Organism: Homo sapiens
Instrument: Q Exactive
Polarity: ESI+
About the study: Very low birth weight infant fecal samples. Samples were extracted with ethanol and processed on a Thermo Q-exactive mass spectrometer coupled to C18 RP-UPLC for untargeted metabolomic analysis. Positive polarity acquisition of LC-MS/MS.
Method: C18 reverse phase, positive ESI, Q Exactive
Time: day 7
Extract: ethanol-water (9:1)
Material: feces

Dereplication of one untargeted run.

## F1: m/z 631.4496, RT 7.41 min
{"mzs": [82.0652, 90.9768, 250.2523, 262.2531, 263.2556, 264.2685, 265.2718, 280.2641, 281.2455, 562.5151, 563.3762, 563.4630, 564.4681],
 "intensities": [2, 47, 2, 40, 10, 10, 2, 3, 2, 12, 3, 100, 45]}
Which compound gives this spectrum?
Unassigned.

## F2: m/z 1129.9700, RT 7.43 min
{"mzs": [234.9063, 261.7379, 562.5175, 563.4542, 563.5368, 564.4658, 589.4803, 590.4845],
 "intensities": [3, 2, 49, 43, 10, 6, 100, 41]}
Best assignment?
No confident match or formula.

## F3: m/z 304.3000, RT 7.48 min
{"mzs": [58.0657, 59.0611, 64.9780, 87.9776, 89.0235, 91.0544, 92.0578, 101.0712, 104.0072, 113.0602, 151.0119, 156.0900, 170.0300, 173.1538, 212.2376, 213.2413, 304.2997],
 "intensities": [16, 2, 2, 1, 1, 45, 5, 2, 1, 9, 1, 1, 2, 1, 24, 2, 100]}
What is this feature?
Benzododecinium, CCCCCCCCCCCC[N+](C)(C)Cc1ccccc1 or a close isomer (C21H38N, [M]+). Likely class: Benzene and substituted derivatives. Estimated probability 0.97.
Peaks: 304.2997 precursor; 212.2376 C14H30N+ (loss of C7H8); 91.0544 C7H7+; 58.0657 C3H8N+
Possible structures for C21H38N [M]+ (probability): Benzododecinium, CCCCCCCCCCCC[N+](C)(C)Cc1ccccc1, p=0.97; something else, p=0.03

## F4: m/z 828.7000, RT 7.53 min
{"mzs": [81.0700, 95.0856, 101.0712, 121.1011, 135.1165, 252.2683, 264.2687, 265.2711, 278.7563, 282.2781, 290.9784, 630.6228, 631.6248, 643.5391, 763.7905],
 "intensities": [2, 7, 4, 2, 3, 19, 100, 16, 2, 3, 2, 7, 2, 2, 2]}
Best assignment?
[M+H]+ of HexCer 42:1;O3, C48H93NO9. Estimated probability 0.96.
Peaks: 630.6228 C42H80NO2+; 264.2687 C18H34N+; 252.2683 C17H34N+; 95.0856 C7H11+

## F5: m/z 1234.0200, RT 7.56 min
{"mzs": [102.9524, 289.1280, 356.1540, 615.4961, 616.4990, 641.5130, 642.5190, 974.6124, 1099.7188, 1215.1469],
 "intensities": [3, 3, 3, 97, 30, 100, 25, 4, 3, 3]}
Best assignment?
No annotation.

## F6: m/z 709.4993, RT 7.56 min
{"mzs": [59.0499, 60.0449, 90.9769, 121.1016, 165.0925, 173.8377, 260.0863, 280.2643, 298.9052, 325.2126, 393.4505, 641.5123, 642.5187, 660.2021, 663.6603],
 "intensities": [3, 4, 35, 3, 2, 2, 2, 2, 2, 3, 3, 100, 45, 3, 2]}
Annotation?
No annotation.

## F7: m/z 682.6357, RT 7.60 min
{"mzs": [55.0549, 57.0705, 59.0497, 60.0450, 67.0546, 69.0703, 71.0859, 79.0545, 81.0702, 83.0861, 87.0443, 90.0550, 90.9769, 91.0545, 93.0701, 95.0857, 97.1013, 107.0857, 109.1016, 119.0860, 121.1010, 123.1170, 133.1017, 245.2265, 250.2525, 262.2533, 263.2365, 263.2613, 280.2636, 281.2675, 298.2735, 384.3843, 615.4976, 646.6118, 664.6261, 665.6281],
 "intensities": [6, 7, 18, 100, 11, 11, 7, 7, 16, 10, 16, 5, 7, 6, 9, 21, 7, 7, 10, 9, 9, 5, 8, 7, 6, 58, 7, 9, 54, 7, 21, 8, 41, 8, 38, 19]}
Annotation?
Likely formula C42H83NO5 ([M+H]+, ion C42H84NO5+). Estimated probability 0.98.
Peaks: 664.6261 C42H82NO4+ (loss of H2O); 646.6118 C42H80NO3+ (loss of 2 H2O); 384.3843 C24H50NO2+; 298.2735 C18H36NO2+; 280.2636 C18H34NO+; 263.2365 C18H31O+; 262.2533 C18H32N+; 250.2525 C17H32N+; 245.2265 C18H29+; 133.1017 C10H13+; 123.1170 C9H15+; 121.1010 C9H13+; 119.0860 C9H11+; 109.1016 C8H13+; 107.0857 C8H11+; 97.1013 C7H13+; 95.0857 C7H11+; 93.0701 C7H9+; 91.0545 C7H7+; 90.0550 C3H8NO2+; 87.0443 C4H7O2+; 83.0861 C6H11+; 81.0702 C6H9+; 79.0545 C6H7+; 71.0859 C5H11+; 69.0703 C5H9+; 67.0546 C5H7+; 60.0450 C2H6NO+; 59.0497 C3H7O+; 57.0705 C4H9+; 55.0549 C4H7+

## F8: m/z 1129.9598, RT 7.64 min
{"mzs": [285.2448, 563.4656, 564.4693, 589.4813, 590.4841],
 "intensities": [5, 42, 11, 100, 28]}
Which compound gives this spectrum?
No confident match or formula.
